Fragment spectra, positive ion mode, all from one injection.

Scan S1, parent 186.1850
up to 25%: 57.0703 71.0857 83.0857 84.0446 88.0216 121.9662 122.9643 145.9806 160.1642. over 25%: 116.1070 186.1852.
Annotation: Likely formula C11H23NO ([M+H]+, ion C11H24NO+). (p = 0.98). Observed at 2.5 min.
Ranked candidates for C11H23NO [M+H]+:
  CCC(C)CNC(=O)C(C)C(C)C (in silico), p=10%
  N-[(2S)-2-methylbutyl]hexanamide, CCCCCC(=O)NCC(C)CC, p=6%
  3-methyl-N-(2-methylbutyl)pentanamide, CCC(C)CNC(=O)CC(C)CC, p=6%
  N-pentylhexanamide, CCCCCNC(=O)CCCCC, p=4%
  something else, p=74%
Assigned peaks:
  m/z 186.1852 C11H24NO+ (precursor)
  m/z 116.1070 C6H14NO+ loss of C5H10
  m/z 83.0857 C6H11+ loss of C5H13NO
  m/z 71.0857 C5H11+ loss of C6H13NO
  m/z 57.0703 C4H9+ loss of C7H15NO

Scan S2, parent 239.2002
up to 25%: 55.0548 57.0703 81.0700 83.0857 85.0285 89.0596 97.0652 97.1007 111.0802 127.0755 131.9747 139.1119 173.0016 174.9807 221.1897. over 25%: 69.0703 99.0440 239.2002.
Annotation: The ion is C15H27O2+. (p = 1.00). Observed at 2.6 min.
Assigned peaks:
  m/z 239.2002 C15H27O2+ (precursor)
  m/z 221.1897 C15H25O+ loss of H2O
  m/z 139.1119 C9H15O+ loss of C6H12O
  m/z 127.0755 C7H11O2+ loss of C8H16
  m/z 111.0802 C7H11O+ loss of C8H16O
  m/z 99.0440 C5H7O2+ loss of C10H20
  m/z 97.1007 C7H13+ loss of C8H14O2
  m/z 97.0652 C6H9O+ loss of C9H18O
  m/z 85.0285 C4H5O2+ loss of C11H22
  m/z 83.0857 C6H11+ loss of C9H16O2
  m/z 81.0700 C6H9+ loss of C9H18O2
  m/z 69.0703 C5H9+ loss of C10H18O2
  m/z 57.0703 C4H9+ loss of C11H18O2
  m/z 55.0548 C4H7+ loss of C11H20O2

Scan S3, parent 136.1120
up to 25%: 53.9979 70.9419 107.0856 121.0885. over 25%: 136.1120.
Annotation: The ion is C9H14N+. (p = 1.00). Observed at 2.7 min.
Assigned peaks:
  m/z 136.1120 C9H14N+ (precursor)
  m/z 121.0885 C8H11N+•
  m/z 107.0856 C8H11+ loss of CH3N

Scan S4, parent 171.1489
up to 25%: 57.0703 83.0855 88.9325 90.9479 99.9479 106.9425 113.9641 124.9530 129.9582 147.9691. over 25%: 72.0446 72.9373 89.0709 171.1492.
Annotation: Likely formula C9H18N2O ([M+H]+, ion C9H19N2O+). (p = 0.96). Observed at 2.9 min.
Ranked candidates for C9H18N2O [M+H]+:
  3-Cyclohexyl-1,1-dimethylurea, CN(C)C(=O)NC1CCCCC1, p=34%
  something else, p=66%
Assigned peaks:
  m/z 171.1492 C9H19N2O+ (precursor)
  m/z 89.0709 C3H9N2O+ loss of C6H10
  m/z 83.0855 C6H11+ loss of C3H8N2O
  m/z 72.0446 C3H6NO+ loss of C6H13N
  m/z 57.0703 C4H9+ loss of C5H10N2O

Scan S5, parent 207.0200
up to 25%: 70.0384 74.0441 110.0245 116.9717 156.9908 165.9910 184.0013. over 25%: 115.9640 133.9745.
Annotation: Unknown. Observed at 3.2 min.

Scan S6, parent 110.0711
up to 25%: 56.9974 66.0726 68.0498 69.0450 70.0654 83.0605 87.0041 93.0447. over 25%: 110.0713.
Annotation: The ion is C5H8N3+. (p = 1.00). Observed at 5.7 min.
Assigned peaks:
  m/z 110.0713 C5H8N3+ (precursor)
  m/z 93.0447 C5H5N2+ loss of NH3
  m/z 83.0605 C4H7N2+ loss of HCN
  m/z 70.0654 C4H8N+ loss of CN2
  m/z 69.0450 C3H5N2+ loss of C2H3N
  m/z 68.0498 C4H6N+ loss of CH2N2

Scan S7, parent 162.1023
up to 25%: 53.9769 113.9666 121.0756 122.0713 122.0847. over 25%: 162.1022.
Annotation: The ion is C9H12N3+. (p = 0.93). Observed at 5.7 min.
Assigned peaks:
  m/z 162.1022 C9H12N3+ (precursor)
  m/z 122.0847 C7H10N2+•
  m/z 122.0713 C6H8N3+ loss of C3H4
  m/z 121.0756 C7H9N2+ loss of C2H3N

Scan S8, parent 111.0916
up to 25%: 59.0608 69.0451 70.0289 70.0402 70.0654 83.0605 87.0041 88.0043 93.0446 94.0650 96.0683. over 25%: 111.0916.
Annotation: The ion is C6H11N2+. (p = 1.00). Observed at 5.8 min.
Assigned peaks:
  m/z 111.0916 C6H11N2+ (precursor)
  m/z 83.0605 C4H7N2+ loss of C2H4
  m/z 70.0654 C4H8N+ loss of C2H3N
  m/z 69.0451 C3H5N2+ loss of C3H6

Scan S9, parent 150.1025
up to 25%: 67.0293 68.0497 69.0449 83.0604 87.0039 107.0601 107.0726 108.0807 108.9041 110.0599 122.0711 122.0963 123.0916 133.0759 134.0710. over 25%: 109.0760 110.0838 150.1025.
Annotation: The ion is C8H12N3+. (p = 1.00). Observed at 5.8 min.
Assigned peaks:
  m/z 150.1025 C8H12N3+ (precursor)
  m/z 134.0710 C7H8N3+ loss of CH4
  m/z 133.0759 C8H9N2+ loss of NH3
  m/z 123.0916 C7H11N2+ loss of HCN
  m/z 122.0711 C6H8N3+ loss of C2H4
  m/z 109.0760 C6H9N2+ loss of C2H3N
  m/z 108.0807 C7H10N+ loss of CH2N2
  m/z 107.0601 C6H7N2+ loss of C2H5N
  m/z 83.0604 C4H7N2+ loss of C4H5N
  m/z 69.0449 C3H5N2+ loss of C5H7N
  m/z 68.0497 C4H6N+ loss of C4H6N2
  m/z 67.0293 C3H3N2+ loss of C5H9N

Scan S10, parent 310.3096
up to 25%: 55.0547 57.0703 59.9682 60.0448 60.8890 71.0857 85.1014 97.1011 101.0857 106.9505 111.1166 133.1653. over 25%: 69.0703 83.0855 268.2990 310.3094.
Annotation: The ion is C20H40NO+. (p = 1.00). Observed at 5.9 min.
Ranked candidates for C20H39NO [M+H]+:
  N-[(Z)-octadec-9-enyl]acetamide, CCCCCCCCC=CCCCCCCCCNC(C)=O, p=30%
  something else, p=70%
Assigned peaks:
  m/z 310.3094 C20H40NO+ (precursor)
  m/z 268.2990 C18H38N+ loss of C2H2O
  m/z 111.1166 C8H15+ loss of C12H25NO
  m/z 97.1011 C7H13+
  m/z 85.1014 C6H13+
  m/z 83.0855 C6H11+
  m/z 71.0857 C5H11+
  m/z 69.0703 C5H9+
  m/z 60.0448 C2H6NO+
  m/z 57.0703 C4H9+
  m/z 55.0547 C4H7+

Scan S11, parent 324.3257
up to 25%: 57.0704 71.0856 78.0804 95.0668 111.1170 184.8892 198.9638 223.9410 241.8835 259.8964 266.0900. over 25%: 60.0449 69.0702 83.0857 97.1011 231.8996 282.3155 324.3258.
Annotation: The ion is C21H42NO+. (p = 1.00). Observed at 5.9 min.
Assigned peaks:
  m/z 324.3258 C21H42NO+ (precursor)
  m/z 282.3155 C19H40N+ loss of C2H2O
  m/z 111.1170 C8H15+
  m/z 97.1011 C7H13+
  m/z 83.0857 C6H11+
  m/z 71.0856 C5H11+
  m/z 69.0702 C5H9+
  m/z 60.0449 C2H6NO+
  m/z 57.0704 C4H9+

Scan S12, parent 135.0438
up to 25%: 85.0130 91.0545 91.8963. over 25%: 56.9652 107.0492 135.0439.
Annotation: The ion is C8H7O2+. (p = 1.00). Observed at 9.8 min.
Ranked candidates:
  2',4'-dihydroxyacetophenone, CC(=O)c1ccc(O)cc1O as [M+H-H2O]+, p=30%
  Phthalaldehyde, O=Cc1ccccc1C=O as [M+H]+, p=5%
  something else, p=65%
Assigned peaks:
  m/z 135.0439 C8H7O2+ (precursor)
  m/z 107.0492 C7H7O+ loss of CO
  m/z 91.0545 C7H7+ loss of CO2

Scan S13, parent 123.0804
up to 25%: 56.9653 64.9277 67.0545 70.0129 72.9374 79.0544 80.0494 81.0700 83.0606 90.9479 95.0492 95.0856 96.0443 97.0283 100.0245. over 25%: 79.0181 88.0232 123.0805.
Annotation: Likely formula C8H10O ([M+H]+, ion C8H11O+). (p = 0.98). Observed at 10.2 min.
Assigned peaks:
  m/z 123.0805 C8H11O+ (precursor)
  m/z 95.0856 C7H11+ loss of CO
  m/z 95.0492 C6H7O+ loss of C2H4
  m/z 81.0700 C6H9+ loss of C2H2O
  m/z 79.0181 C5H3O+ loss of C3H8
  m/z 67.0545 C5H7+ loss of C3H4O

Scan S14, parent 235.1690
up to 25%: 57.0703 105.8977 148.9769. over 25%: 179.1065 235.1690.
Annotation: Likely formula C15H22O2 ([M+H]+, ion C15H23O2+). (p = 0.93). Observed at 10.5 min.
Ranked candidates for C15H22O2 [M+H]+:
  3,5-Ditert-butyl-4-hydroxybenzaldehyde, CC(C)(C)c1cc(C=O)cc(C(C)(C)C)c1O, p=43%
  3,5-Di-tert-butylsalicylaldehyde, CC(C)(C)c1cc(C=O)c(O)c(C(C)(C)C)c1, p=6%
  something else, p=51%
Assigned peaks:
  m/z 235.1690 C15H23O2+ (precursor)
  m/z 179.1065 C11H15O2+ loss of C4H8
  m/z 57.0703 C4H9+ loss of C11H14O2

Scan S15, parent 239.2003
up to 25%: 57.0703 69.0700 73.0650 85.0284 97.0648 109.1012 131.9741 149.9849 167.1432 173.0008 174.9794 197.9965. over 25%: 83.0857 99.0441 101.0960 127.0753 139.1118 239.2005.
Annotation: The ion is C15H27O2+. (p = 1.00). Observed at 10.6 min.
Assigned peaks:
  m/z 239.2005 C15H27O2+ (precursor)
  m/z 167.1432 C11H19O+ loss of C4H8O
  m/z 139.1118 C9H15O+ loss of C6H12O
  m/z 127.0753 C7H11O2+ loss of C8H16
  m/z 109.1012 C8H13+ loss of C7H14O2
  m/z 101.0960 C6H13O+ loss of C9H14O
  m/z 99.0441 C5H7O2+ loss of C10H20
  m/z 97.0648 C6H9O+ loss of C9H18O
  m/z 85.0284 C4H5O2+ loss of C11H22
  m/z 83.0857 C6H11+ loss of C9H16O2
  m/z 73.0650 C4H9O+ loss of C11H18O
  m/z 69.0700 C5H9+ loss of C10H18O2
  m/z 57.0703 C4H9+ loss of C11H18O2

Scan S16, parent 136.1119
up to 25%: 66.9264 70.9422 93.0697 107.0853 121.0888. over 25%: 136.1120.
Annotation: The ion is C9H14N+. (p = 1.00). Observed at 10.7 min.
Assigned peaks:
  m/z 136.1120 C9H14N+ (precursor)
  m/z 121.0888 C8H11N+•
  m/z 107.0853 C8H11+ loss of CH3N
  m/z 93.0697 C7H9+ loss of C2H5N

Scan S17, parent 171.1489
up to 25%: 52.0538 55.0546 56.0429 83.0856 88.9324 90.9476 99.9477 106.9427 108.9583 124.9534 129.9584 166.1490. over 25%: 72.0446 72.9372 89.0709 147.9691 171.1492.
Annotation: Likely formula C9H18N2O ([M+H]+, ion C9H19N2O+). (p = 0.96). Observed at 11.2 min.
Ranked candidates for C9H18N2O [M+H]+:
  3-Cyclohexyl-1,1-dimethylurea, CN(C)C(=O)NC1CCCCC1, p=28%
  something else, p=72%
Assigned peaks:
  m/z 171.1492 C9H19N2O+ (precursor)
  m/z 89.0709 C3H9N2O+ loss of C6H10
  m/z 83.0856 C6H11+ loss of C3H8N2O
  m/z 72.0446 C3H6NO+ loss of C6H13N
  m/z 55.0546 C4H7+ loss of C5H12N2O

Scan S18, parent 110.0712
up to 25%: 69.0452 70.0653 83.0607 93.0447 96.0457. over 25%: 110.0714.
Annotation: The ion is C5H8N3+. (p = 1.00). Observed at 13.7 min.
Assigned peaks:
  m/z 110.0714 C5H8N3+ (precursor)
  m/z 93.0447 C5H5N2+ loss of NH3
  m/z 83.0607 C4H7N2+ loss of HCN
  m/z 70.0653 C4H8N+ loss of CN2
  m/z 69.0452 C3H5N2+ loss of C2H3N

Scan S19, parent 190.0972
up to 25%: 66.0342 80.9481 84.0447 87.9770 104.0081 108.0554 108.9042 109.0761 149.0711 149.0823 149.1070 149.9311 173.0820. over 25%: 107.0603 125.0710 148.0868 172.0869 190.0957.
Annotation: The ion is C10H12N3O+. (p = 1.00). Observed at 13.8 min.
Assigned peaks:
  m/z 190.0957 C10H12N3O+ (precursor)
  m/z 172.0869 C10H10N3+ loss of H2O
  m/z 149.0711 C8H9N2O+ loss of C2H3N
  m/z 148.0868 C8H10N3+ loss of C2H2O
  m/z 125.0710 C6H9N2O+ loss of C4H3N
  m/z 109.0761 C6H9N2+ loss of C4H3NO
  m/z 108.0554 C5H6N3+ loss of C5H6O
  m/z 107.0603 C6H7N2+ loss of C4H5NO
  m/z 84.0447 C4H6NO+ loss of C6H6N2
  m/z 66.0342 C4H4N+ loss of C6H8N2O

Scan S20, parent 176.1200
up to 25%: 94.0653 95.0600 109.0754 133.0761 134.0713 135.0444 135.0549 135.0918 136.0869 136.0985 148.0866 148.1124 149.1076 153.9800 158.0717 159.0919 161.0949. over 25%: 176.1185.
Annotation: The ion is C10H14N3+. (p = 0.92). Observed at 13.8 min.
Assigned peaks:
  m/z 176.1185 C10H14N3+ (precursor)
  m/z 161.0949 C9H11N3+•
  m/z 159.0919 C10H11N2+ loss of NH3
  m/z 149.1076 C9H13N2+ loss of HCN
  m/z 148.0866 C8H10N3+ loss of C2H4
  m/z 136.0985 C8H12N2+•
  m/z 136.0869 C7H10N3+ loss of C3H4
  m/z 135.0918 C8H11N2+ loss of C2H3N
  m/z 134.0713 C7H8N3+ loss of C3H6
  m/z 133.0761 C8H9N2+ loss of C2H5N
  m/z 109.0754 C6H9N2+ loss of C4H5N
  m/z 95.0600 C5H7N2+ loss of C5H7N
  m/z 94.0653 C6H8N+ loss of C4H6N2

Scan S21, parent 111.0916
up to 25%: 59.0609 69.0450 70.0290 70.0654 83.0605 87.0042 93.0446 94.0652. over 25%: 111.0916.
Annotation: The ion is C6H11N2+. (p = 1.00). Observed at 13.8 min.
Assigned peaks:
  m/z 111.0916 C6H11N2+ (precursor)
  m/z 83.0605 C4H7N2+ loss of C2H4
  m/z 70.0654 C4H8N+ loss of C2H3N
  m/z 69.0450 C3H5N2+ loss of C3H6

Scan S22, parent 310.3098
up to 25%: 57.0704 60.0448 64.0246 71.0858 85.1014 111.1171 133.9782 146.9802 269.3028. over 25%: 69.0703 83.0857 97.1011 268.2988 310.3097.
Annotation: The ion is C20H40NO+. (p = 1.00). Observed at 13.9 min.
Ranked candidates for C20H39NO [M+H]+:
  N-[(Z)-octadec-9-enyl]acetamide, CCCCCCCCC=CCCCCCCCCNC(C)=O, p=30%
  something else, p=70%
Assigned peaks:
  m/z 310.3097 C20H40NO+ (precursor)
  m/z 268.2988 C18H38N+ loss of C2H2O
  m/z 111.1171 C8H15+ loss of C12H25NO
  m/z 97.1011 C7H13+
  m/z 85.1014 C6H13+
  m/z 83.0857 C6H11+
  m/z 71.0858 C5H11+
  m/z 69.0703 C5H9+
  m/z 60.0448 C2H6NO+
  m/z 57.0704 C4H9+

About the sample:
MS platform: Q Exactive
Run type: blank
Dataset: Fecal characterization test dataset
Tags: feces
